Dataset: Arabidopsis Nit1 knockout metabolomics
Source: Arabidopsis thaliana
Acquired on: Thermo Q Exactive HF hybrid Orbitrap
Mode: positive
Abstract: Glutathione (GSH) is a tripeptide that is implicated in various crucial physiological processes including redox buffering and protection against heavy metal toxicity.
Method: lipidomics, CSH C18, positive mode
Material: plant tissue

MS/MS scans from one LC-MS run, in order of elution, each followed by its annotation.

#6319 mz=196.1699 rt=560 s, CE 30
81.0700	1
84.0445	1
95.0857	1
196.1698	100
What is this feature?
Ion formula C12H22NO+; adduct and structure open.
Fragment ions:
196.1698: C12H22NO+ (precursor)
95.0857: C7H11+
84.0445: C4H6NO+
81.0700: C6H9+

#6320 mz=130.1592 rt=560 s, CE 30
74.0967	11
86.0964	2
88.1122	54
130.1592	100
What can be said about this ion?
Ion formula C8H20N+; adduct and structure open.
Fragment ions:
130.1592: C8H20N+ (precursor)
88.1122: C5H14N+ loss of C3H6
74.0967: C4H12N+ loss of C4H8

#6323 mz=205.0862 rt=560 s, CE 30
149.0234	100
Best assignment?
Ion formula C12H13O3+; adduct and structure open.
Fragment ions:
149.0234: C8H5O3+ loss of C4H8

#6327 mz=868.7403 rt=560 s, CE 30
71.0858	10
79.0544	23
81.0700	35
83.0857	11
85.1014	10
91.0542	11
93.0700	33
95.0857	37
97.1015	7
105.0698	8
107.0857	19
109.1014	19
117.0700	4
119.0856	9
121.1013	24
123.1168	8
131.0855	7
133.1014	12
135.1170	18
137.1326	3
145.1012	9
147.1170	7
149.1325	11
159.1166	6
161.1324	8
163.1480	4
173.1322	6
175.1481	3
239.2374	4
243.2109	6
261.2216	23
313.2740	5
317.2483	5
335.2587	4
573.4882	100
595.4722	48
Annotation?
[M+NH4]+ of TG 52:6, C55H94O6 (rule-based lipid annotation).
Fragment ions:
595.4722: C39H63O4+
573.4882: C37H65O4+
317.2483: C21H33O2+
313.2740: C19H37O3+
261.2216: C18H29O+
243.2109: C18H27+
239.2374: C16H31O+
173.1322: C13H17+
163.1480: C12H19+
161.1324: C12H17+
159.1166: C12H15+
149.1325: C11H17+
147.1170: C11H15+
145.1012: C11H13+
135.1170: C10H15+
133.1014: C10H13+
131.0855: C10H11+
123.1168: C9H15+
121.1013: C9H13+
119.0856: C9H11+
117.0700: C9H9+
109.1014: C8H13+
107.0857: C8H11+
105.0698: C8H9+
97.1015: C7H13+
95.0857: C7H11+
93.0700: C7H9+
91.0542: C7H7+
85.1014: C6H13+
83.0857: C6H11+
81.0700: C6H9+
79.0544: C6H7+
71.0858: C5H11+

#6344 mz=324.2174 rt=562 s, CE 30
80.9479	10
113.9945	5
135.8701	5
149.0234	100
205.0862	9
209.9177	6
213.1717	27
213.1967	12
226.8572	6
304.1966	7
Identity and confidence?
Ion formula C18H30NO4+; adduct and structure open. Likely class: Benzene and substituted derivatives.
Fragment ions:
149.0234: C8H5O3+
